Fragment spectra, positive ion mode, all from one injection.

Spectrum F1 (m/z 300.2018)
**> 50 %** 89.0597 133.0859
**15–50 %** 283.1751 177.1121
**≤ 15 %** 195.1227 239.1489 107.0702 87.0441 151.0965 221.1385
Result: C12H26O7, seen as [M+NH4]+; assigned to Hexaethylene glycol, OCCOCCOCCOCCOCCOCCO. Class: Organooxygen compounds. Confidence 0.95. Retention 2.5 min.
Possible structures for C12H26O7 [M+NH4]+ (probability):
Hexaethylene glycol, OCCOCCOCCOCCOCCOCCO 0.95
not listed 0.05
Peak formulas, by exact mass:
89.0597 C4H9O2+
133.0859 C6H13O3+
195.1227 C8H19O5+
283.1751 C12H27O7+

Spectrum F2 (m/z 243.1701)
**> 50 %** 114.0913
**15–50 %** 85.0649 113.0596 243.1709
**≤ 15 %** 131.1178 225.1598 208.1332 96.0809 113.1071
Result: Likely formula C12H22N2O3 ([M+H]+, ion C12H23N2O3+). Confidence 0.97. Retention 2.5 min.
Possible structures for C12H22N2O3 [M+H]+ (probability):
CC(=O)CCCC(=O)NCCCCCC(N)=O (in silico) 0.16
CC(=O)CCCC(=O)NCCCCNC(C)=O (in silico) 0.03
not listed 0.81
Peak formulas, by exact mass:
85.0649 C5H9O+
113.0596 C6H9O2+
114.0913 C6H12NO+
131.1178 C6H15N2O+
208.1332 C12H18NO2+
225.1598 C12H21N2O2+
243.1709 C12H23N2O3+ (precursor)

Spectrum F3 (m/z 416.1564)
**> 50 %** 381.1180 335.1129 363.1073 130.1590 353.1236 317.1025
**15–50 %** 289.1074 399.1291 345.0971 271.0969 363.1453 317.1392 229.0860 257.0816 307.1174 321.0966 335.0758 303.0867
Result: Ion formula C18H26NO10+; adduct and structure open. Confidence 0.99. Retention 2.6 min.
Peak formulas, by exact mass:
257.0816 C15H13O4+
271.0969 C16H15O4+
289.1074 C16H17O5+
303.0867 C16H15O6+
307.1174 C16H19O6+
317.1025 C17H17O6+
321.0966 C16H17O7+
335.0758 C16H15O8+
335.1129 C17H19O7+
345.0971 C18H17O7+
353.1236 C17H21O8+
363.1073 C18H19O8+
381.1180 C18H21O9+
399.1291 C18H23O10+

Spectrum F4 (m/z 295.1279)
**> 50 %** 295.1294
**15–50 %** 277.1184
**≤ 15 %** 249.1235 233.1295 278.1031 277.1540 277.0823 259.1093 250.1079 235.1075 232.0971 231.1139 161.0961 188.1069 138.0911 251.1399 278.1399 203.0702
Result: Ion formula C14H19N2O5+; adduct and structure open. Confidence 1.00. Retention 2.2 min.
Peak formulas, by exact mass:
138.0911 C8H12NO+
161.0961 C11H13O+
188.1069 C12H14NO+
203.0702 C12H11O3+
232.0971 C13H14NO3+
235.1075 C12H15N2O3+
249.1235 C13H17N2O3+
250.1079 C13H16NO4+
251.1399 C13H19N2O3+
277.1184 C14H17N2O4+
278.1031 C14H16NO5+
295.1294 C14H19N2O5+ (precursor)

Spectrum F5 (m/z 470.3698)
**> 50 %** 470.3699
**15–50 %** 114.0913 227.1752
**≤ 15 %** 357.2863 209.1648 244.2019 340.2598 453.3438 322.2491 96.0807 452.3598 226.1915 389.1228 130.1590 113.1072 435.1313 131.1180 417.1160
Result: Ion formula C24H48N5O4+; adduct and structure open. Confidence 0.98. Retention 2.7 min.
Peak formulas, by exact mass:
96.0807 C6H10N+
113.1072 C6H13N2+
114.0913 C6H12NO+
130.1590 C8H20N+
131.1180 C6H15N2O+
209.1648 C12H21N2O+
226.1915 C12H24N3O+
227.1752 C12H23N2O2+
244.2019 C12H26N3O2+
322.2491 C18H32N3O2+
340.2598 C18H34N3O3+
357.2863 C18H37N4O3+
452.3598 C24H46N5O3+
453.3438 C24H45N4O4+
470.3699 C24H48N5O4+ (precursor)

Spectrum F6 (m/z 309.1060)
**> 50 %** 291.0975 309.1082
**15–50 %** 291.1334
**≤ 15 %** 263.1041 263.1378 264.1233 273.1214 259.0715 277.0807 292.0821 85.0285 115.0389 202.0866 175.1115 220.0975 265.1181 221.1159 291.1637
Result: Ion formula C14H17N2O6+; adduct and structure open. Confidence 1.00. Retention 1.7 min.
Peak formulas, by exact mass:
85.0285 C4H5O2+
115.0389 C5H7O3+
175.1115 C12H15O+
202.0866 C12H12NO2+
220.0975 C12H14NO3+
259.0715 C13H11N2O4+
265.1181 C13H17N2O4+
277.0807 C13H13N2O5+
291.0975 C14H15N2O5+
292.0821 C14H14NO6+
309.1082 C14H17N2O6+ (precursor)

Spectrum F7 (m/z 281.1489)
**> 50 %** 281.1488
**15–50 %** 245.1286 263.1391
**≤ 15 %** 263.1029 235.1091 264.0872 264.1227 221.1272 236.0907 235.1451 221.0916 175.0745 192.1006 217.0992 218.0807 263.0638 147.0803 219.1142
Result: Ion formula C14H21N2O4+; adduct and structure open. Confidence 0.99. Retention 2.0 min.
Possible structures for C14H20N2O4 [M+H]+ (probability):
NCCCC(NC(Cc1ccccc1)C(=O)O)C(=O)O 0.16
2,5-bis(propylamino)terephthalic acid, CCCNc1cc(C(=O)O)c(NCCC)cc1C(=O)O 0.09
not listed 0.75
Peak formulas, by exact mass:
245.1286 C14H17N2O2+
263.1391 C14H19N2O3+
264.1227 C14H18NO4+
281.1488 C14H21N2O4+ (precursor)

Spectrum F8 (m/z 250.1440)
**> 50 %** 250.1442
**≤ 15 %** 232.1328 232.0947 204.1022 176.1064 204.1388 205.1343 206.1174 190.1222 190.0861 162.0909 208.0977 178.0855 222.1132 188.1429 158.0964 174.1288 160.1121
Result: Ion formula C14H20NO3+; adduct and structure open. Confidence 1.00. Retention 1.9 min.
Peak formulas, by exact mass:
158.0964 C11H12N+
160.1121 C11H14N+
162.0909 C10H12NO+
176.1064 C11H14NO+
178.0855 C10H12NO2+
188.1429 C13H18N+
190.0861 C11H12NO2+
190.1222 C12H16NO+
204.1022 C12H14NO2+
204.1388 C13H18NO+
206.1174 C12H16NO2+
208.0977 C11H14NO3+
222.1132 C12H16NO3+
232.1328 C14H18NO2+
250.1442 C14H20NO3+ (precursor)

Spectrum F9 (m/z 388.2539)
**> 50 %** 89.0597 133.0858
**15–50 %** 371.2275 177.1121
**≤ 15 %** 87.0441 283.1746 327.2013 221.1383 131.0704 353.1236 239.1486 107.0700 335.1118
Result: C16H34O9, seen as [M+NH4]+; assigned to Octaethylene glycol, OCCOCCOCCOCCOCCOCCOCCOCCO. Class: Organooxygen compounds. Confidence 0.91. Retention 2.8 min.
Possible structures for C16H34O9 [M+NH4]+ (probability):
Octaethylene glycol, OCCOCCOCCOCCOCCOCCOCCOCCO 0.91
not listed 0.09
Peak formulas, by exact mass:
89.0597 C4H9O2+
133.0858 C6H13O3+
177.1121 C8H17O4+
371.2275 C16H35O9+

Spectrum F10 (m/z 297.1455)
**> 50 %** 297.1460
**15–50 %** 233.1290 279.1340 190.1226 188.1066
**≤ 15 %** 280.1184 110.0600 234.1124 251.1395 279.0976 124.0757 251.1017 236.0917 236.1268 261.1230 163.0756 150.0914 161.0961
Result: Ion formula C14H21N2O5+; adduct and structure open. Confidence 0.99. Retention 2.4 min.
Peak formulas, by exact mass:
110.0600 C6H8NO+
124.0757 C7H10NO+
150.0914 C9H12NO+
161.0961 C11H13O+
163.0756 C10H11O2+
188.1066 C12H14NO+
190.1226 C12H16NO+
233.1290 C13H17N2O2+
234.1124 C13H16NO3+
236.0917 C12H14NO4+
251.1017 C12H15N2O4+
251.1395 C13H19N2O3+
261.1230 C14H17N2O3+
279.1340 C14H19N2O4+
280.1184 C14H18NO5+
297.1460 C14H21N2O5+ (precursor)

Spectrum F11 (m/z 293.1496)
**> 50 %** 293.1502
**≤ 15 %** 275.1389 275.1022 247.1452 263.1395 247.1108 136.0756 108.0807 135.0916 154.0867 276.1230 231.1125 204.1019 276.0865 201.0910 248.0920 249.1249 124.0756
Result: Ion formula C15H21N2O4+; adduct and structure open. Confidence 0.94. Retention 2.2 min.
Peak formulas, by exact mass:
108.0807 C7H10N+
124.0756 C7H10NO+
135.0916 C8H11N2+
136.0756 C8H10NO+
154.0867 C8H12NO2+
201.0910 C13H13O2+
204.1019 C12H14NO2+
231.1125 C13H15N2O2+
248.0920 C13H14NO4+
263.1395 C14H19N2O3+
275.1389 C15H19N2O3+
276.1230 C15H18NO4+
293.1502 C15H21N2O4+ (precursor)

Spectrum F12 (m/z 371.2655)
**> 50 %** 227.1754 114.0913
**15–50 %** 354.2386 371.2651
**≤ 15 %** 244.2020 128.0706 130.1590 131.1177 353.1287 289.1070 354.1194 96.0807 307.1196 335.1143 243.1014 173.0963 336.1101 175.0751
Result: Likely formula C18H34N4O4 ([M+H]+, ion C18H35N4O4+). Class: Fatty Acyls. Confidence 0.93. Retention 2.6 min.
Possible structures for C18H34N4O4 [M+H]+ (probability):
NC(=O)CCCCCNC(=O)CCCCCNC(=O)CCCCC(N)=O (in silico) 0.22
not listed 0.78
Peak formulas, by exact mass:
96.0807 C6H10N+
114.0913 C6H12NO+
128.0706 C6H10NO2+
130.1590 C8H20N+
131.1177 C6H15N2O+
227.1754 C12H23N2O2+
244.2020 C12H26N3O2+
354.2386 C18H32N3O4+
371.2651 C18H35N4O4+ (precursor)

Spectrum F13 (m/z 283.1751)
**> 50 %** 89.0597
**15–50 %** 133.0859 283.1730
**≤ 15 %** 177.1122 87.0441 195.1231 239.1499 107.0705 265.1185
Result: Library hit: Hexaethylene glycol; C12H26O7; [M+H]+; OCCOCCOCCOCCOCCOCCO. Retention 2.5 min.
Peak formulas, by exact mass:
87.0441 C4H7O2+
89.0597 C4H9O2+
133.0859 C6H13O3+
177.1122 C8H17O4+
195.1231 C8H19O5+
239.1499 C10H23O6+
283.1730 C12H27O7+ (precursor)

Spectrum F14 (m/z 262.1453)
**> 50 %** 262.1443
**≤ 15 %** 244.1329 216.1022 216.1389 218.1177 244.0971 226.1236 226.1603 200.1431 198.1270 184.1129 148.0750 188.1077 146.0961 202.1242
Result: Ion formula C15H20NO3+; adduct and structure open. Confidence 1.00. Retention 2.0 min.
Peak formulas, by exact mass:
146.0961 C10H12N+
148.0750 C9H10NO+
184.1129 C13H14N+
188.1077 C12H14NO+
198.1270 C14H16N+
200.1431 C14H18N+
216.1022 C13H14NO2+
216.1389 C14H18NO+
218.1177 C13H16NO2+
226.1236 C15H16NO+
244.1329 C15H18NO2+
262.1443 C15H20NO3+ (precursor)

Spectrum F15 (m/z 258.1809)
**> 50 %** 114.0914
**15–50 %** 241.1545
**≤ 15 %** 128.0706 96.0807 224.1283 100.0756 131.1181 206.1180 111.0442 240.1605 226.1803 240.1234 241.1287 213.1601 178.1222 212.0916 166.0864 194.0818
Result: Likely formula C12H23N3O3 ([M+H]+, ion C12H24N3O3+). Class: Fatty Acyls. Confidence 0.96. Retention 2.1 min.
Possible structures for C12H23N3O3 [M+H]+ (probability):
NC(=O)CCCCCNC(=O)CCCCC(N)=O (in silico) 0.18
not listed 0.82
Peak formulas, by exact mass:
96.0807 C6H10N+
100.0756 C5H10NO+
111.0442 C6H7O2+
114.0914 C6H12NO+
128.0706 C6H10NO2+
131.1181 C6H15N2O+
241.1545 C12H21N2O3+

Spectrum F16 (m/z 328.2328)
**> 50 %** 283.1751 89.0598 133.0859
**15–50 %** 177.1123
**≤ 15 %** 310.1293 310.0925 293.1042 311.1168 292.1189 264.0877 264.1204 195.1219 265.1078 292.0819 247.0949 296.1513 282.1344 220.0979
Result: Likely formula C14H30O7 ([M+NH4]+, ion C14H34NO7+). Class: Organooxygen compounds. Confidence 0.97. Retention 2.5 min.
Peak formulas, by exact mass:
89.0598 C4H9O2+
133.0859 C6H13O3+
177.1123 C8H17O4+
195.1219 C8H19O5+
283.1751 C12H27O7+

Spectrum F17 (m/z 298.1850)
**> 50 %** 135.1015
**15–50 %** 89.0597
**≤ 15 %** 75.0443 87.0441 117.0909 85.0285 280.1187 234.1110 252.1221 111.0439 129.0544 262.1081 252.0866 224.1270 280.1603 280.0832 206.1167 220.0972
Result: Likely formula C12H24O7 ([M+NH4]+, ion C12H28NO7+). Confidence 0.98. Retention 2.6 min.
Peak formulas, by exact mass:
75.0443 C3H7O2+
85.0285 C4H5O2+
87.0441 C4H7O2+
89.0597 C4H9O2+
117.0909 C6H13O2+
135.1015 C6H15O3+

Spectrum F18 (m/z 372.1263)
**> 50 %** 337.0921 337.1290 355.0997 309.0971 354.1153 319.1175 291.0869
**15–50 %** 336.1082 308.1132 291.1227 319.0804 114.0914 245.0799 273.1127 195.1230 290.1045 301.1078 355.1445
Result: Ion formula C16H22NO9+; adduct and structure open. Confidence 1.00. Retention 2.4 min.
Peak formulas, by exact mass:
245.0799 C14H13O4+
291.0869 C15H15O6+
308.1132 C15H18NO6+
309.0971 C15H17O7+
319.0804 C16H15O7+
336.1082 C16H18NO7+
337.0921 C16H17O8+

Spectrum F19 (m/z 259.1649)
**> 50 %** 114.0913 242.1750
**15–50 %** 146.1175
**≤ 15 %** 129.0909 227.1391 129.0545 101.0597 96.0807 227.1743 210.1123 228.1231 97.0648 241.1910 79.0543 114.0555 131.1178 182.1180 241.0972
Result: Likely formula C12H22N2O4 ([M+H]+, ion C12H23N2O4+). Confidence 0.96. Retention 2.7 min.
Peak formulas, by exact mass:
96.0807 C6H10N+
97.0648 C6H9O+
101.0597 C5H9O2+
114.0913 C6H12NO+
129.0545 C6H9O3+
129.0909 C7H13O2+
146.1175 C7H16NO2+
210.1123 C11H16NO3+
227.1391 C11H19N2O3+
228.1231 C11H18NO4+

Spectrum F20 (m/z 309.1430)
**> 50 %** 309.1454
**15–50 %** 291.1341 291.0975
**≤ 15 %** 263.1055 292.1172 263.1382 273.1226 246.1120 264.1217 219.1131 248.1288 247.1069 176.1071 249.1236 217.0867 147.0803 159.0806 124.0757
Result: Ion formula C15H21N2O5+; adduct and structure open. Confidence 0.99. Retention 2.3 min.
Peak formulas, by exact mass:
124.0757 C7H10NO+
147.0803 C10H11O+
159.0806 C11H11O+
176.1071 C11H14NO+
217.0867 C13H13O3+
219.1131 C12H15N2O2+
246.1120 C14H16NO3+
247.1069 C13H15N2O3+
248.1288 C14H18NO3+
249.1236 C13H17N2O3+
263.1382 C14H19N2O3+
273.1226 C15H17N2O3+
291.1341 C15H19N2O4+
292.1172 C15H18NO5+
309.1454 C15H21N2O5+ (precursor)

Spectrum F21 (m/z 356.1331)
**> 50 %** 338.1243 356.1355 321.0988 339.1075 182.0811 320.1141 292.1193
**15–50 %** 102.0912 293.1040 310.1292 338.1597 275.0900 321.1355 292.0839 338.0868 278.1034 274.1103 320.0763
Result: Ion formula C16H22NO8+; adduct and structure open. Confidence 0.99. Retention 2.5 min.
Peak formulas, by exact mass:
102.0912 C5H12NO+
182.0811 C9H12NO3+
278.1034 C14H16NO5+
292.1193 C15H18NO5+
310.1292 C15H20NO6+
320.1141 C16H18NO6+
338.1243 C16H20NO7+
339.1075 C16H19O8+
356.1355 C16H22NO8+ (precursor)

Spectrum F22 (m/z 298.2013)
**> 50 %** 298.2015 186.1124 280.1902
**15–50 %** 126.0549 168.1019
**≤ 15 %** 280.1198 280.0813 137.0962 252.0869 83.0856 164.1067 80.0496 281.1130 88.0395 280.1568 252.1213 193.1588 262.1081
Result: Ion formula C16H28NO4+; adduct and structure open. Confidence 1.00. Retention 2.0 min.
Peak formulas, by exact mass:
80.0496 C5H6N+
83.0856 C6H11+
88.0395 C3H6NO2+
126.0549 C6H8NO2+
137.0962 C9H13O+
164.1067 C10H14NO+
168.1019 C9H14NO2+
186.1124 C9H16NO3+
193.1588 C13H21O+
280.1902 C16H26NO3+
298.2015 C16H28NO4+ (precursor)

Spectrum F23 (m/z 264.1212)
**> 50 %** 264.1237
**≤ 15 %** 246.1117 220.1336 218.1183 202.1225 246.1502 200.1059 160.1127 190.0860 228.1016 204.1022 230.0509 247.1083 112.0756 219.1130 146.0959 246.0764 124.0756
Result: Ion formula C14H18NO4+; adduct and structure open. Confidence 1.00. Retention 1.5 min.
Peak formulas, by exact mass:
112.0756 C6H10NO+
124.0756 C7H10NO+
146.0959 C10H12N+
160.1127 C11H14N+
190.0860 C11H12NO2+
202.1225 C13H16NO+
204.1022 C12H14NO2+
218.1183 C13H16NO2+
220.1336 C13H18NO2+
228.1016 C14H14NO2+
246.1117 C14H16NO3+
264.1237 C14H18NO4+ (precursor)

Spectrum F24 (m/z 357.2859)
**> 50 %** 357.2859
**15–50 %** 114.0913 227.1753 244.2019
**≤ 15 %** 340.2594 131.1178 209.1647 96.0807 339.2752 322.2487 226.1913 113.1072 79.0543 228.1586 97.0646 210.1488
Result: Likely formula C18H36N4O3 ([M+H]+, ion C18H37N4O3+). Confidence 0.99. Retention 2.3 min.
Possible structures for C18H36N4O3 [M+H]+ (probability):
NCCCCCC(=O)NCCCCCC(=O)NCCCCCC(N)=O (in silico) 0.21
not listed 0.79
Peak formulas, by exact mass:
96.0807 C6H10N+
113.1072 C6H13N2+
114.0913 C6H12NO+
131.1178 C6H15N2O+
209.1647 C12H21N2O+
226.1913 C12H24N3O+
227.1753 C12H23N2O2+
244.2019 C12H26N3O2+
322.2487 C18H32N3O2+
339.2752 C18H35N4O2+
340.2594 C18H34N3O3+
357.2859 C18H37N4O3+ (precursor)

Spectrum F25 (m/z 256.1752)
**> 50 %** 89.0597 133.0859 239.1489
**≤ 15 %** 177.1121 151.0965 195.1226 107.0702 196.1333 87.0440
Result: C10H22O6, seen as [M+NH4]+; assigned to pentaethylene glycol, OCCOCCOCCOCCOCCO. Confidence 0.91. Retention 2.2 min.
Possible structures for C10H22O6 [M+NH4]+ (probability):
pentaethylene glycol, OCCOCCOCCOCCOCCO 0.91
not listed 0.09
Peak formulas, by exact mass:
89.0597 C4H9O2+
133.0859 C6H13O3+
151.0965 C6H15O4+
177.1121 C8H17O4+
195.1226 C8H19O5+
239.1489 C10H23O6+

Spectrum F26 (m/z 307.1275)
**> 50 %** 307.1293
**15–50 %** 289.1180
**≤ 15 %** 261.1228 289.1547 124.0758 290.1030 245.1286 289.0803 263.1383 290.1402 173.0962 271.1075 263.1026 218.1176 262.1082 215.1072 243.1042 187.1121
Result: Ion formula C15H19N2O5+; adduct and structure open. Confidence 1.00. Retention 2.4 min.
Peak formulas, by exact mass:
124.0758 C7H10NO+
173.0962 C12H13O+
187.1121 C13H15O+
215.1072 C14H15O2+
218.1176 C13H16NO2+
245.1286 C14H17N2O2+
261.1228 C14H17N2O3+
262.1082 C14H16NO4+
263.1026 C13H15N2O4+
263.1383 C14H19N2O3+
271.1075 C15H15N2O3+
289.1180 C15H17N2O4+
290.1030 C15H16NO5+
307.1293 C15H19N2O5+ (precursor)

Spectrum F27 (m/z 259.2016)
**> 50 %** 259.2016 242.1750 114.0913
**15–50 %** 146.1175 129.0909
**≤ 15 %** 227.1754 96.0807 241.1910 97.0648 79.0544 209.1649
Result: Likely formula C13H26N2O3 ([M+H]+, ion C13H27N2O3+). Confidence 0.99. Retention 2.8 min.
Possible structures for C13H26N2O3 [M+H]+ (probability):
methyl 6-(6-aminohexanoylamino)hexanoate, COC(=O)CCCCCNC(=O)CCCCCN (in silico) 0.21
not listed 0.79
Peak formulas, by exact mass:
96.0807 C6H10N+
97.0648 C6H9O+
114.0913 C6H12NO+
129.0909 C7H13O2+
146.1175 C7H16NO2+
227.1754 C12H23N2O2+
241.1910 C13H25N2O2+
242.1750 C13H24NO3+
259.2016 C13H27N2O3+ (precursor)

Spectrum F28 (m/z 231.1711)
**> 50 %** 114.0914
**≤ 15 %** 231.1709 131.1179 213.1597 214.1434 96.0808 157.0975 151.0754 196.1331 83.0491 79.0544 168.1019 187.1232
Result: Ion formula C11H23N2O3+; adduct and structure open. Confidence 0.96. Retention 2.4 min.
Possible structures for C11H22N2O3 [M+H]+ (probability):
6-(5-hydroxypentanoylamino)hexanamide, NC(=O)CCCCCNC(=O)CCCCO 0.25
not listed 0.75
Peak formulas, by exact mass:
114.0914 C6H12NO+
131.1179 C6H15N2O+
213.1597 C11H21N2O2+
214.1434 C11H20NO3+
231.1709 C11H23N2O3+ (precursor)

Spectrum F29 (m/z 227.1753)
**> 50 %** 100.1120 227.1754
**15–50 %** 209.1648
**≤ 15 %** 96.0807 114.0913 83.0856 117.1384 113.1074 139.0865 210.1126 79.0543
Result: Ion formula C12H23N2O2+; adduct and structure open. Confidence 1.00. Retention 2.5 min.
Peak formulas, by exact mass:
83.0856 C6H11+
96.0807 C6H10N+
100.1120 C6H14N+
114.0913 C6H12NO+
209.1648 C12H21N2O+
227.1754 C12H23N2O2+ (precursor)

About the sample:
Source given for the study: environmental samples
MS platform: Q Exactive
Method: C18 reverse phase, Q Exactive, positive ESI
Extract: solid phase extraction (PPL), methanol
Material: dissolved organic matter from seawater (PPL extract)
Study: Lab ETNP 2017 and 2018
